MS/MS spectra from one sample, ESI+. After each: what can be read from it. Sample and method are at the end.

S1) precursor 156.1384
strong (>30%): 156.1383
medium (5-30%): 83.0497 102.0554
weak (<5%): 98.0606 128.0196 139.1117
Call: Composition C9H18NO+; not identified further. (p = 1.00). It comes off at 0.8 min.
Assigned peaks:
156.1383 C9H18NO+ (precursor)
139.1117 C9H15O+
98.0606 C5H8NO+
83.0497 C5H7O+

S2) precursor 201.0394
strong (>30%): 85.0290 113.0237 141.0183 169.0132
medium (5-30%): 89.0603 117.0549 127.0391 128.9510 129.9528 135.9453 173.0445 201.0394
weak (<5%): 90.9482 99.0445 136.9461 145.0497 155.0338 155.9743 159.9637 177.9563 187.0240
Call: Composition C8H9O6+; not identified further. (p = 0.99). It comes off at 2.5 min.
Assigned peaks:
201.0394 C8H9O6+ (precursor)
187.0240 C7H7O6+
173.0445 C7H9O5+
169.0132 C7H5O5+
141.0183 C6H5O4+
127.0391 C6H7O3+
117.0549 C5H9O3+
113.0237 C5H5O3+
85.0290 C4H5O2+

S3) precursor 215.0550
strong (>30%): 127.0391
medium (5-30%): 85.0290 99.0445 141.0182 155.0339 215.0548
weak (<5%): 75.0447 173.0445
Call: Composition C9H11O6+; not identified further. (p = 0.91). It comes off at 2.5 min.
Assigned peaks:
215.0548 C9H11O6+ (precursor)
173.0445 C7H9O5+
155.0339 C7H7O4+
141.0182 C6H5O4+
127.0391 C6H7O3+
99.0445 C5H7O2+
85.0290 C4H5O2+

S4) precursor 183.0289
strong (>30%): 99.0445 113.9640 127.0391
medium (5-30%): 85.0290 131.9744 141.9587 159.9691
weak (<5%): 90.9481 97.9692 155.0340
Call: Composition C8H7O5+; not identified further. (p = 0.97). It comes off at 2.6 min.
Assigned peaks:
127.0391 C6H7O3+
99.0445 C5H7O2+
85.0290 C4H5O2+

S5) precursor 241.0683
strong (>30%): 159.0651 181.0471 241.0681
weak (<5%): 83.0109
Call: triacetin, CC(=O)OCC(COC(C)=O)OC(C)=O; C9H14O6, [M+Na]+. No standard was run. Likely class: Glycerolipids. (p = 0.91). It comes off at 3.7 min.
Candidates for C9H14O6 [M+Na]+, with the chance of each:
triacetin, CC(=O)OCC(COC(C)=O)OC(C)=O, p=91%
something else, p=9%
Assigned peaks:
241.0681 C9H14NaO6+ (precursor)
181.0471 C7H10NaO4+
159.0651 C7H11O4+

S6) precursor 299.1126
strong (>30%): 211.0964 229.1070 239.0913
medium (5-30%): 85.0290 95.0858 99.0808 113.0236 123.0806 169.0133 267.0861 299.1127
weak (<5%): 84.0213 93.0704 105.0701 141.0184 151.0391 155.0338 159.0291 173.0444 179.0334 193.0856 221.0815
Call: Ion C14H19O7+, likely [M+H]+ of C14H18O7; structure open. (p = 0.82). It comes off at 3.9 min.
Assigned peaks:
299.1127 C14H19O7+ (precursor)
267.0861 C13H15O6+
239.0913 C12H15O5+
229.1070 C11H17O5+
211.0964 C11H15O4+
193.0856 C11H13O3+
169.0133 C7H5O5+
155.0338 C7H7O4+
123.0806 C8H11O+
113.0236 C5H5O3+
99.0808 C6H11O+
95.0858 C7H11+
85.0290 C4H5O2+

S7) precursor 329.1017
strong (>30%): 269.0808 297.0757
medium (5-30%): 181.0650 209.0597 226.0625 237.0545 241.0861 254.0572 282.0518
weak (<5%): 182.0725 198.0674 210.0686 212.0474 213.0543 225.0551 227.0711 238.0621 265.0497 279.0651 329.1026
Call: Composition C18H17O6+; not identified further. This ion alone may not settle the call. (p = 0.97). It comes off at 3.9 min.
Assigned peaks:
329.1026 C18H17O6+ (precursor)
297.0757 C17H13O5+
279.0651 C17H11O4+
269.0808 C16H13O4+
254.0572 C15H10O4+•
241.0861 C15H13O3+
237.0545 C15H9O3+
227.0711 C14H11O3+
226.0625 C14H10O3+•
209.0597 C14H9O2+
181.0650 C13H9O+

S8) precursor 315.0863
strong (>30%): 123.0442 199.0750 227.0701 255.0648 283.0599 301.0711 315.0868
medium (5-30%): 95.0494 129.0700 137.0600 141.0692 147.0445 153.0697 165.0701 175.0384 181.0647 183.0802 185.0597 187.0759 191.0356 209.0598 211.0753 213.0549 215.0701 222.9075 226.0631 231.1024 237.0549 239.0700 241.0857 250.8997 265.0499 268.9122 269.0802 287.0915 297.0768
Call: Composition C17H15O6+; not identified further. (p = 0.99). It comes off at 3.9 min.
Assigned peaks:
315.0868 C17H15O6+ (precursor)
301.0711 C16H13O6+
297.0768 C17H13O5+
287.0915 C16H15O5+
283.0599 C16H11O5+
265.0499 C16H9O4+
255.0648 C15H11O4+
241.0857 C15H13O3+
239.0700 C15H11O3+
237.0549 C15H9O3+
231.1024 C14H15O3+
227.0701 C14H11O3+
215.0701 C13H11O3+
213.0549 C13H9O3+
211.0753 C14H11O2+
209.0598 C14H9O2+
199.0750 C13H11O2+
187.0759 C12H11O2+
185.0597 C12H9O2+
183.0802 C13H11O+
181.0647 C13H9O+
175.0384 C10H7O3+
165.0701 C13H9+
153.0697 C12H9+
147.0445 C9H7O2+
137.0600 C8H9O2+
129.0700 C10H9+
123.0442 C7H7O2+
95.0494 C6H7O+

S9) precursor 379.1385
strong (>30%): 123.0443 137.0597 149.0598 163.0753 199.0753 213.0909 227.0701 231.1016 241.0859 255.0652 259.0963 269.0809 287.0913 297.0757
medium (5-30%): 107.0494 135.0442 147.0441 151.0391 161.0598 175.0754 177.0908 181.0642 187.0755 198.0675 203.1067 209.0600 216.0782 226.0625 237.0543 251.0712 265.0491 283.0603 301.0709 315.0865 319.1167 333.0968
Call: Ion C19H23O8+, likely [M+H]+ of C19H22O8; structure open. (p = 0.92). It comes off at 3.9 min.
Assigned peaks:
333.0968 C17H17O7+
315.0865 C17H15O6+
301.0709 C16H13O6+
297.0757 C17H13O5+
287.0913 C16H15O5+
283.0603 C16H11O5+
269.0809 C16H13O4+
265.0491 C16H9O4+
259.0963 C15H15O4+
251.0712 C16H11O3+
241.0859 C15H13O3+
231.1016 C14H15O3+
227.0701 C14H11O3+
226.0625 C14H10O3+•
216.0782 C13H12O3+•
213.0909 C14H13O2+
203.1067 C13H15O2+
199.0753 C13H11O2+
198.0675 C13H10O2+•
187.0755 C12H11O2+
181.0642 C13H9O+
177.0908 C11H13O2+
175.0754 C11H11O2+
163.0753 C10H11O2+
161.0598 C10H9O2+
151.0391 C8H7O3+
149.0598 C9H9O2+
147.0441 C9H7O2+
137.0597 C8H9O2+
135.0442 C8H7O2+
123.0443 C7H7O2+
107.0494 C7H7O+

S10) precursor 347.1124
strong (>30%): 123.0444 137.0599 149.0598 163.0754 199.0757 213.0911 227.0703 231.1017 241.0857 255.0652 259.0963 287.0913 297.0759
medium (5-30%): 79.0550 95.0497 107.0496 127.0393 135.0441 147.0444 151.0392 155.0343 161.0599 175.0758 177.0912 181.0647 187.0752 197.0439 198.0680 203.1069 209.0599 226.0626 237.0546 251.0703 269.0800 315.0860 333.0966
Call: Composition C18H19O7+; not identified further. (p = 0.99). It comes off at 3.9 min.
Assigned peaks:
333.0966 C17H17O7+
315.0860 C17H15O6+
297.0759 C17H13O5+
287.0913 C16H15O5+
259.0963 C15H15O4+
255.0652 C15H11O4+
251.0703 C16H11O3+
241.0857 C15H13O3+
237.0546 C15H9O3+
231.1017 C14H15O3+
227.0703 C14H11O3+
226.0626 C14H10O3+•
213.0911 C14H13O2+
209.0599 C14H9O2+
203.1069 C13H15O2+
199.0757 C13H11O2+
198.0680 C13H10O2+•
197.0439 C9H9O5+
187.0752 C12H11O2+
181.0647 C13H9O+
177.0912 C11H13O2+
175.0758 C11H11O2+
163.0754 C10H11O2+
161.0599 C10H9O2+
155.0343 C7H7O4+
151.0392 C8H7O3+
149.0598 C9H9O2+
147.0444 C9H7O2+
137.0599 C8H9O2+
135.0441 C8H7O2+
127.0393 C6H7O3+
123.0444 C7H7O2+
107.0496 C7H7O+
95.0497 C6H7O+
79.0550 C6H7+

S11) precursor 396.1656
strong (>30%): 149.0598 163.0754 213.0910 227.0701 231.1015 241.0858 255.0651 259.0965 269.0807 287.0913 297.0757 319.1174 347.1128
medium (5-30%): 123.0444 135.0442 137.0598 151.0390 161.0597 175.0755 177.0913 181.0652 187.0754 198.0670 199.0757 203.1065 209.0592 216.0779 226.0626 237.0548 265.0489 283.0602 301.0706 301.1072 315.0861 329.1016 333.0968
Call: Ion C19H26NO8+, likely [M+NH4]+ of C19H22O8; structure open. (p = 0.98). It comes off at 3.9 min.
Assigned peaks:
347.1128 C18H19O7+
333.0968 C17H17O7+
329.1016 C18H17O6+
319.1174 C17H19O6+
315.0861 C17H15O6+
301.1072 C17H17O5+
301.0706 C16H13O6+
297.0757 C17H13O5+
287.0913 C16H15O5+
283.0602 C16H11O5+
269.0807 C16H13O4+
259.0965 C15H15O4+
231.1015 C14H15O3+
213.0910 C14H13O2+
209.0592 C14H9O2+
203.1065 C13H15O2+
199.0757 C13H11O2+
187.0754 C12H11O2+
181.0652 C13H9O+
177.0913 C11H13O2+
175.0755 C11H11O2+
163.0754 C10H11O2+
161.0597 C10H9O2+
151.0390 C8H7O3+
149.0598 C9H9O2+
137.0598 C8H9O2+
135.0442 C8H7O2+
123.0444 C7H7O2+

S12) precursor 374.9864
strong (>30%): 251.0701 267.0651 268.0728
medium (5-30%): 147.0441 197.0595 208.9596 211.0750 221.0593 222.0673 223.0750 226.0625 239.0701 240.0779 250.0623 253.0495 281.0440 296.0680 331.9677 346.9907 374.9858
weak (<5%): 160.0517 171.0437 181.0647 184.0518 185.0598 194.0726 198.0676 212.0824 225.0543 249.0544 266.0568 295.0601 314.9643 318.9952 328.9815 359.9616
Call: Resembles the [M+H]+ spectrum of 6-bromo-3-(4-hydroxyphenyl)-4-methylchromen-2-one (Cc1c(-c2ccc(O)cc2)c(=O)oc2ccc(Br)cc12, m/z 330.9964); the precursor differs by +CO2. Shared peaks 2, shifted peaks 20. That gives C17H11BrO5 ([M+H]+). The scaffold is a hypothesis. It comes off at 4.5 min.
Assigned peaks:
374.9858 C17H12BrO5+ (precursor)
331.9677 C15H9BrO4+•
295.0601 C17H11O5+
281.0440 C16H9O5+
268.0728 C16H12O4+•
267.0651 C16H11O4+
253.0495 C15H9O4+
251.0701 C16H11O3+
250.0623 C16H10O3+•
249.0544 C16H9O3+
240.0779 C15H12O3+•
239.0701 C15H11O3+
225.0543 C14H9O3+
223.0750 C15H11O2+
222.0673 C15H10O2+•
211.0750 C14H11O2+
208.9596 C9H6BrO+
197.0595 C13H9O2+
181.0647 C13H9O+
147.0441 C9H7O2+

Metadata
Organism or sample type: Stachytarpheta cayennensis
Acquired on: Q Exactive
Latitude and longitude as deposited: 21.64 N, 158.07 W
Material: plant
Extract: methanol-water (4:1)
Method: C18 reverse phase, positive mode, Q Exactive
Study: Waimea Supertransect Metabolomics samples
